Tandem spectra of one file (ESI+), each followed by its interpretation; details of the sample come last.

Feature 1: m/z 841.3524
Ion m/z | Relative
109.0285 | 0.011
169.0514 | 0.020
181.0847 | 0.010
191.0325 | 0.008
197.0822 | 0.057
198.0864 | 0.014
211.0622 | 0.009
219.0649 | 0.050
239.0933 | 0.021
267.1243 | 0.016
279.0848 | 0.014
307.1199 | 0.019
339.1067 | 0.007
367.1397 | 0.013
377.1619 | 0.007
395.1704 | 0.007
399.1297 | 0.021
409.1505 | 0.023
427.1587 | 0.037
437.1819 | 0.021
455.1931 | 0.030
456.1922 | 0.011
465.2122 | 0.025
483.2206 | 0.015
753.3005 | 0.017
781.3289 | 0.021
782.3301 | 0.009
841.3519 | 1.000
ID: C38H58NaO19+; most likely C38H58O19 as [M+Na]+. No structure assigned. Class: Organooxygen compounds. Estimated probability 0.97. Retention 504 s.
Ranked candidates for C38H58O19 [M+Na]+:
CC(=O)OCC1OC(OC2(COC(C)=O)OC(COC(C)=O)C(OC(=O)C(C)C)C2OC(=O)C(C)C)C(OC(=O)C(C)C)C(OC(=O)C(C)C)C1OC(=O)C(C)C 0.30
CC(=O)OC1C(OC2(COC(=O)C(C)C)OC(COC(=O)C(C)C)C(OC(=O)C(C)C)C2OC(C)=O)OC(COC(=O)C(C)C)C(OC(=O)C(C)C)C1OC(C)=O 0.16
something else 0.54
Annotated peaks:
m/z 109.0285 C6H5O2+
m/z 197.0822 C10H13O4+
m/z 219.0649 C12H11O4+
m/z 239.0933 C12H15O5+
m/z 267.1243 C14H19O5+
m/z 307.1199 C16H19O6+
m/z 367.1397 C18H23O8+
m/z 455.1931 C22H31O10+
m/z 841.3519 C38H58NaO19+ precursor

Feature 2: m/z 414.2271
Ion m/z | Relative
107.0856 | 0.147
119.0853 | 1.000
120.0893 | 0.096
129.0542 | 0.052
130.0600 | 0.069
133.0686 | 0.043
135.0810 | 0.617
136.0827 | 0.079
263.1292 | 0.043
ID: C24H32NO5+; most likely C24H28O5 as [M+NH4]+. No structure assigned. Estimated probability 0.92. Retention 439 s.
Annotated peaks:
m/z 107.0856 C8H11+
m/z 119.0853 C9H11+
m/z 129.0542 C6H9O3+
m/z 135.0810 C9H11O+
m/z 263.1292 C15H19O4+

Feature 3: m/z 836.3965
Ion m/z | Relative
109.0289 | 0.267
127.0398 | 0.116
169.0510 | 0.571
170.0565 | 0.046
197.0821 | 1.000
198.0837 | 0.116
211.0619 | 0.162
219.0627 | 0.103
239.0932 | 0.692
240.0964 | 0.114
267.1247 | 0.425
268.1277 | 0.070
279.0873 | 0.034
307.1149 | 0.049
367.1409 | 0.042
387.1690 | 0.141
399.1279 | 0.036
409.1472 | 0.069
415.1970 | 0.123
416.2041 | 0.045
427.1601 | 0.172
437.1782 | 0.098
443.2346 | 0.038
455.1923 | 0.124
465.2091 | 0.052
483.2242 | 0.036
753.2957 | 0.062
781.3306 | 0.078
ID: Ion formula C38H62NO19+; adduct and structure open. Class: Organooxygen compounds. Estimated probability 0.92. Retention 503 s.
Annotated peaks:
m/z 109.0289 C6H5O2+
m/z 127.0398 C6H7O3+
m/z 169.0510 C8H9O4+
m/z 197.0821 C10H13O4+
m/z 239.0932 C12H15O5+
m/z 307.1149 C16H19O6+
m/z 409.1472 C20H25O9+
m/z 415.1970 C20H31O9+
m/z 427.1601 C20H27O10+
m/z 455.1923 C22H31O10+
m/z 465.2091 C24H33O9+

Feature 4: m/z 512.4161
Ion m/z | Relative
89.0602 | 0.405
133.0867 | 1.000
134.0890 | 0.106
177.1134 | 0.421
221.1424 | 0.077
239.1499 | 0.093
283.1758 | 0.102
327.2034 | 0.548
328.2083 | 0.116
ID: C26H58NO8+; most likely C26H54O8 as [M+NH4]+. No structure assigned. Class: Organooxygen compounds. Estimated probability 0.94. Retention 465 s.
Ranked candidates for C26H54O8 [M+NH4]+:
Dodecylheptaglycol, CCCCCCCCCCCCOCCOCCOCCOCCOCCOCCOCCO 0.38
CCCCCCCCCCC(C)OCCOCCOCCOCCOCCOCCOCCO (in silico) 0.04
CCCCCCCC(CCCC)OCCOCCOCCOCCOCCOCCOCCO 0.04
something else 0.54
Annotated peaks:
m/z 89.0602 C4H9O2+
m/z 133.0867 C6H13O3+
m/z 239.1499 C10H23O6+
m/z 283.1758 C12H27O7+
m/z 327.2034 C14H31O8+

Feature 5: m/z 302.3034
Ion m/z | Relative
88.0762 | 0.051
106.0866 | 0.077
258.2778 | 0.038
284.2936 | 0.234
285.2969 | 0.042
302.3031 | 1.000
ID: Ion formula C18H40NO2+; adduct and structure open. Estimated probability 0.94. Retention 385 s.
Annotated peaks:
m/z 258.2778 C16H36NO+ loss of C2H4O
m/z 284.2936 C18H38NO+ loss of H2O
m/z 302.3031 C18H40NO2+ precursor

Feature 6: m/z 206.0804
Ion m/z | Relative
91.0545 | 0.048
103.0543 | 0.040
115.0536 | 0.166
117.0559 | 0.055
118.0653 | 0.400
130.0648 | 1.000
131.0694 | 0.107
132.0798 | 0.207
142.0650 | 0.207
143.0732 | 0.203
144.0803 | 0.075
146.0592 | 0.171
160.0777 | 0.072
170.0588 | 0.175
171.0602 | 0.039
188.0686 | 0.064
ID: [M+H]+ of Indolelactic acid (C11H11NO3); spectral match. O=C(O)C(O)Cc1c[nH]c2ccccc12. (Organoheterocyclic compounds > Indoles and derivatives). Retention 210 s.
Annotated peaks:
m/z 91.0545 C7H7+
m/z 103.0543 C8H7+
m/z 115.0536 C9H7+ loss of C2H5NO3
m/z 118.0653 C8H8N+ (piece *c1c[nH]c2ccccc12)
m/z 130.0648 C9H8N+ indolylmethyl (quinolinium)
m/z 132.0798 C9H10N+ (piece *Cc1c[nH]c2ccccc12)
m/z 142.0650 C10H8N+ loss of CH2O2 + H2O
m/z 144.0803 C10H10N+ loss of CH2O3
m/z 146.0592 C9H8NO+ loss of C2H4O2
m/z 170.0588 C11H8NO+ loss of 2 H2O

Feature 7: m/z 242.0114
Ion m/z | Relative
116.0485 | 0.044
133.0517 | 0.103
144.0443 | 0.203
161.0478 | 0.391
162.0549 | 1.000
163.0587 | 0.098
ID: C9H8NO5S+; most likely C9H7NO5S as [M+H]+. No structure assigned. Estimated probability 0.98. Retention 110 s.
Ranked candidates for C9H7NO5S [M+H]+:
(2-oxo-1H-quinolin-8-yl) hydrogen sulfate, O=c1ccc2cccc(OS(=O)(=O)O)c2[nH]1 0.24
(8-hydroxyquinolin-5-yl) hydrogen sulfate, O=S(=O)(O)Oc1ccc(O)c2ncccc12 0.10
2,8-Quinolinediol 2-sulfate, O=S(=O)(O)Oc1ccc2cccc(O)c2n1 0.03
something else 0.63
Annotated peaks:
m/z 116.0485 C8H6N+
m/z 144.0443 C9H6NO+ loss of H2O4S
m/z 162.0549 C9H8NO2+ loss of SO3

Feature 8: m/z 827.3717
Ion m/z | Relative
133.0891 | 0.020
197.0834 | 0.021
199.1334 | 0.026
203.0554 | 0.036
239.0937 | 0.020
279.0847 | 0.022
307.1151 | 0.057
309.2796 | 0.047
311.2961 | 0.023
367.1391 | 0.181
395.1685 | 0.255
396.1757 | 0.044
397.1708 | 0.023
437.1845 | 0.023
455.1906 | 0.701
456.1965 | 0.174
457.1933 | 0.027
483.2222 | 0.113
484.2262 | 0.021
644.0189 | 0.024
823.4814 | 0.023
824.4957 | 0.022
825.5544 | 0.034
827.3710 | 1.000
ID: C38H60NaO18+; most likely C38H60O18 as [M+Na]+. No structure assigned. Class: Organooxygen compounds. Estimated probability 0.95. Retention 508 s.
Ranked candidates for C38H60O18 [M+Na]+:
CCCC(=O)OCC1OC(COC(=O)CCC)(OC2OC(CO)C(OC(=O)CCC)C(OC(=O)CCC)C2OC(=O)CCC)C(OC(C)=O)C1OC(=O)CCC 0.12
CC(=O)OCC1OC(OC2(CO)OC(COC(=O)C(C)C)C(OC(=O)C(C)C)C2OC(=O)C(C)C)C(OC(=O)C(C)C)C(OC(=O)C(C)C)C1OC(=O)C(C)C (in silico) 0.03
something else 0.85
Annotated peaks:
m/z 203.0554 C8H11O6+
m/z 309.2796 C20H37O2+
m/z 827.3710 C38H60NaO18+ precursor

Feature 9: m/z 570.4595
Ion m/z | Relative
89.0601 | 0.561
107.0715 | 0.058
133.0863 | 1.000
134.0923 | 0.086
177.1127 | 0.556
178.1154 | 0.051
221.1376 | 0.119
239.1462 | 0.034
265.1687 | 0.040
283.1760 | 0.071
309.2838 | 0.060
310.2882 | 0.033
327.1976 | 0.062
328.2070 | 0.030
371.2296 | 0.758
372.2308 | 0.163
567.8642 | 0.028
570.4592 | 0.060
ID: C29H64NO9+; most likely C29H60O9 as [M+NH4]+. No structure assigned. Class: Organooxygen compounds. Estimated probability 0.94. Retention 486 s.
Ranked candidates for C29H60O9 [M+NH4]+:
CCCCCCCCCCCC(C)OCCOCCOCCOCCOCCOCCOCCOCCO 0.26
CCCCCCCCCCCCCOCCOCCOCCOCCOCCOCCOCCOCCO 0.14
CCCCCCCCCCC(CC)OCCOCCOCCOCCOCCOCCOCCOCCO (in silico) 0.04
CCCCCCC(CCCCCC)OCCOCCOCCOCCOCCOCCOCCOCCO (in silico) 0.03
something else 0.53
Annotated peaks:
m/z 89.0601 C4H9O2+
m/z 107.0715 C4H11O3+
m/z 133.0863 C6H13O3+
m/z 221.1376 C10H21O5+
m/z 283.1760 C12H27O7+
m/z 371.2296 C16H35O9+
m/z 570.4592 C29H64NO9+ precursor

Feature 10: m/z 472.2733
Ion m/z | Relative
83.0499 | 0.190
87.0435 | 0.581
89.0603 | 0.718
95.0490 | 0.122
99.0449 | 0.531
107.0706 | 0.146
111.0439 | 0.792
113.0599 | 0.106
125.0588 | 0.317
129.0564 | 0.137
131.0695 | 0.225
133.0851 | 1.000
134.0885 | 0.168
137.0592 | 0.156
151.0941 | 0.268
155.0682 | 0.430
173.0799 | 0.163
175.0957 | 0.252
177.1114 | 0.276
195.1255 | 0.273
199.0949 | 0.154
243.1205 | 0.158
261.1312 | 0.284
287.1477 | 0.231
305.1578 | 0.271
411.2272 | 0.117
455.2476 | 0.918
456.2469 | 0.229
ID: Ion formula C20H42NO11+; adduct and structure open. Estimated probability 0.97. Retention 207 s.
Annotated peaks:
m/z 83.0499 C5H7O+
m/z 87.0435 C4H7O2+
m/z 89.0603 C4H9O2+
m/z 95.0490 C6H7O+
m/z 99.0449 C5H7O2+
m/z 107.0706 C4H11O3+
m/z 111.0439 C6H7O2+
m/z 113.0599 C6H9O2+
m/z 125.0588 C7H9O2+
m/z 131.0695 C6H11O3+
m/z 133.0851 C6H13O3+
m/z 137.0592 C8H9O2+
m/z 173.0799 C8H13O4+
m/z 175.0957 C8H15O4+
m/z 199.0949 C10H15O4+
m/z 243.1205 C12H19O5+
m/z 455.2476 C20H39O11+ loss of NH3
m/z 456.2469 C19H38NO11+ loss of CH4

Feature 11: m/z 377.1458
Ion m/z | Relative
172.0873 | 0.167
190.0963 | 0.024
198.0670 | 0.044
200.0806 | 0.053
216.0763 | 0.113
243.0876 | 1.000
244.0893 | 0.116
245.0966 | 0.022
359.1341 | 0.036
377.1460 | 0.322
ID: C17H20N4O6, seen as [M+H]+. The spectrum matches Riboflavin, Cc1cc2nc3c(=O)[nH]c(=O)nc-3n(CC(O)C(O)C(O)CO)c2cc1C (MSI level 2). Compound class: Pteridines and derivatives. Retention 197 s.
Annotated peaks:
m/z 172.0873 C10H10N3+
m/z 198.0670 C11H8N3O+
m/z 200.0806 C11H10N3O+
m/z 359.1341 C17H19N4O5+ loss of H2O
m/z 377.1460 C17H21N4O6+ precursor

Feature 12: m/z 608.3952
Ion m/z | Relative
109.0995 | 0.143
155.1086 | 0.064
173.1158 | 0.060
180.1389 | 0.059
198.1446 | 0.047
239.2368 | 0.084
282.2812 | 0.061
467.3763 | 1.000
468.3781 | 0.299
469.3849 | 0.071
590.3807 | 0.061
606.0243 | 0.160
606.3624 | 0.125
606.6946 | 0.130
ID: Ion formula C30H59NO9P+; adduct and structure open. Class: Glycerophospholipids. Estimated probability 1.00. Retention 479 s.
Annotated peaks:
m/z 173.1158 C9H17O3+
m/z 180.1389 C11H18NO+
m/z 239.2368 C16H31O+
m/z 282.2812 C18H36NO+
m/z 467.3763 C28H51O5+
m/z 469.3849 C28H53O5+
m/z 590.3807 C30H57NO8P+ loss of H2O

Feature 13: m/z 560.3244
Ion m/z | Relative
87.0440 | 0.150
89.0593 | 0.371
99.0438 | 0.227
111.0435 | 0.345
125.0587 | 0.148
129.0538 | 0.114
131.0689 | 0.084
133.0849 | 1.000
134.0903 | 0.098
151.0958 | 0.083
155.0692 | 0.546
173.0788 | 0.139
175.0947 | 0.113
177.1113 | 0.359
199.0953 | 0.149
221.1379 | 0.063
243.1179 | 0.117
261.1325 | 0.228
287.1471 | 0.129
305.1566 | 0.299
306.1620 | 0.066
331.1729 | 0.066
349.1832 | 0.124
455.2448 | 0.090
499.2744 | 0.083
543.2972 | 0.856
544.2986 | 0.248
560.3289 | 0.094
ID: C24H50NO13+; most likely C24H46O13 as [M+NH4]+. No structure assigned. Estimated probability 0.97. Retention 220 s.
Annotated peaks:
m/z 87.0440 C4H7O2+
m/z 89.0593 C4H9O2+
m/z 99.0438 C5H7O2+
m/z 111.0435 C6H7O2+
m/z 125.0587 C7H9O2+
m/z 129.0538 C6H9O3+
m/z 131.0689 C6H11O3+
m/z 133.0849 C6H13O3+
m/z 151.0958 C6H15O4+
m/z 155.0692 C8H11O3+
m/z 199.0953 C10H15O4+
m/z 221.1379 C10H21O5+
m/z 243.1179 C19H15+
m/z 261.1325 C12H21O6+
m/z 287.1471 C14H23O6+
m/z 455.2448 C20H39O11+
m/z 499.2744 C22H43O12+ loss of C2H7NO
m/z 543.2972 C24H47O13+ loss of NH3
m/z 560.3289 C24H50NO13+ precursor

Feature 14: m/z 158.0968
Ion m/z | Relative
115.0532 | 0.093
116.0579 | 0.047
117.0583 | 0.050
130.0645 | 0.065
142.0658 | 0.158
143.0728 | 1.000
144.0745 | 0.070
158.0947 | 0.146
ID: Ion formula C11H12N+; adduct and structure open. Possibly formed in the source. Estimated probability 1.00. Retention 181 s.
Annotated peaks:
m/z 115.0532 C9H7+ loss of C2H5N
m/z 130.0645 C9H8N+ loss of C2H4
m/z 142.0658 C10H8N+ loss of CH4
m/z 158.0947 C11H12N+ precursor

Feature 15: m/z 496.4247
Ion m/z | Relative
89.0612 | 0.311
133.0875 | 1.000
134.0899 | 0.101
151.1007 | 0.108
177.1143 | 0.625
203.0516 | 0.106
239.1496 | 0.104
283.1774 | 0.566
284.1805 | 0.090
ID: Ion formula C26H58NO7+; adduct and structure open. Estimated probability 0.92. Retention 511 s.
Annotated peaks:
m/z 239.1496 C10H23O6+
m/z 283.1774 C12H27O7+

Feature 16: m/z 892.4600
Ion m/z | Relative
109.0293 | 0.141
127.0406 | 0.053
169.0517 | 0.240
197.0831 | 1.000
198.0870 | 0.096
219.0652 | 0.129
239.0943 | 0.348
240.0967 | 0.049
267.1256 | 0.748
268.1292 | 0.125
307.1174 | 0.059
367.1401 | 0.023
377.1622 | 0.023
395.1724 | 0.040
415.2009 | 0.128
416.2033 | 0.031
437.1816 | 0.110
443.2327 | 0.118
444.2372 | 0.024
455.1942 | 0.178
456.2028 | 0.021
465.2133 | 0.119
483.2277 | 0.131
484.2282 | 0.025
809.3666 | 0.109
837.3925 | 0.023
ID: Ion formula C42H70NO19+; adduct and structure open. Class: Organooxygen compounds. Estimated probability 0.93. Retention 552 s.
Annotated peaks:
m/z 109.0293 C6H5O2+
m/z 219.0652 C12H11O4+
m/z 307.1174 C16H19O6+
m/z 437.1816 C22H29O9+
m/z 465.2133 C24H33O9+
m/z 483.2277 C35H31O2+

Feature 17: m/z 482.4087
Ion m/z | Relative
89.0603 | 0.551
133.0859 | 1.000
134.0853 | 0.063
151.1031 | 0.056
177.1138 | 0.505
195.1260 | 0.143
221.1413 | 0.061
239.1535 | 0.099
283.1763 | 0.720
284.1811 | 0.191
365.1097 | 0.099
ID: Ion formula C25H56NO7+; adduct and structure open. Class: Organooxygen compounds. Estimated probability 0.93. Retention 488 s.
Annotated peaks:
m/z 283.1763 C12H27O7+

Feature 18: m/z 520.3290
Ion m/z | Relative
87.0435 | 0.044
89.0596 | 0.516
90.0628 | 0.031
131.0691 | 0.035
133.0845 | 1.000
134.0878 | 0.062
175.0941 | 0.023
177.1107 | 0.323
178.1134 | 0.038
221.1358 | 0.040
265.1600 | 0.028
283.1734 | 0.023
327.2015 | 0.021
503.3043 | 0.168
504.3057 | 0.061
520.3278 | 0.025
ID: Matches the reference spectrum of undecaethylene glycol. Formula C22H46O12, ion [M+NH4]+, structure OCCOCCOCCOCCOCCOCCOCCOCCOCCOCCOCCO. (Organooxygen compounds). Retention 223 s.
Annotated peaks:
m/z 87.0435 C4H7O2+
m/z 89.0596 C4H9O2+ (piece *CCOCCO)
m/z 131.0691 C6H11O3+
m/z 133.0845 C6H13O3+ (piece *CCOCCOCCO)
m/z 503.3043 C22H47O12+ loss of NH3
m/z 520.3278 C22H50NO12+ precursor

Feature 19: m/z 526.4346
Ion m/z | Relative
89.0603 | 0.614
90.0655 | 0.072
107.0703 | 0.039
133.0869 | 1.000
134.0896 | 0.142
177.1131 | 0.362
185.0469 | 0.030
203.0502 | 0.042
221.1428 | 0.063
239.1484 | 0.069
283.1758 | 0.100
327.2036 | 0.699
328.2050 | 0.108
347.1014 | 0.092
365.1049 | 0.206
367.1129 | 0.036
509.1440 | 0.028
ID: C27H60NO8+; most likely C27H56O8 as [M+NH4]+. No structure assigned. Class: Organooxygen compounds. Estimated probability 0.96. Retention 488 s.
Ranked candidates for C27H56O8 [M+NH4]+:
CCCCCCCCCCCCCOCCOCCOCCOCCOCCOCCOCCO 0.19
CCCCCCCCCCCC(C)OCCOCCOCCOCCOCCOCCOCCO (in silico) 0.10
something else 0.71
Annotated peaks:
m/z 239.1484 C10H23O6+
m/z 283.1758 C12H27O7+
m/z 327.2036 C14H31O8+

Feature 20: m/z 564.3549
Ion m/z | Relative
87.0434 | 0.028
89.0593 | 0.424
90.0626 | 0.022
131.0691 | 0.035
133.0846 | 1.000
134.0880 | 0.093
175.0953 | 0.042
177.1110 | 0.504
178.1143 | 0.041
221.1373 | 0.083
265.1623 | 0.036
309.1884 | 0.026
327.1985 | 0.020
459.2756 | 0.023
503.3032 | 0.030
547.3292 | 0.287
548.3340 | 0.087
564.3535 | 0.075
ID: Level 2: dodecaethylene glycol | C24H50O13 | [M+NH4]+ | OCCOCCOCCOCCOCCOCCOCCOCCOCCOCCOCCOCCO. Class: Organic oxygen compounds > Organooxygen compounds. Retention 228 s.
Annotated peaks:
m/z 87.0434 C4H7O2+
m/z 89.0593 C4H9O2+ (piece *CCOCCO)
m/z 131.0691 C6H11O3+
m/z 133.0846 C6H13O3+ (piece *CCOCCOCCO)
m/z 175.0953 C8H15O4+
m/z 221.1373 C10H21O5+ (piece *CCOCCOCCOCCOCCO)
m/z 265.1623 C12H25O6+ (piece *CCOCCOCCOCCOCCOCCO)
m/z 309.1884 C14H29O7+ (piece *CCOCCOCCOCCOCCOCCOCCO)
m/z 503.3032 C22H47O12+ (piece *OCCOCCOCCOCCOCCOCCOCCOCCOCCOCCOCCO)
m/z 547.3292 C24H51O13+ loss of NH3
m/z 564.3535 C24H54NO13+ precursor

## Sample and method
Source given for the study: food fermentation metagenome
Acquired on: maXis
Preparation in this study: Standard ethanol extraction; C18 reversed-phase UHPLC, Bruker maXis Impact, positive polarity data-dependent LC-MS/MS.
Dose: 14 uL injection
Extract: ethanol
Food description: yogurt sample; oikos; Costco
Material: Yogurt_plain_NS_as_to_type_of_milk
Method: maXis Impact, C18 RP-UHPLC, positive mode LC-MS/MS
Data set: GFOP - Food - Plate4 fermented
Repository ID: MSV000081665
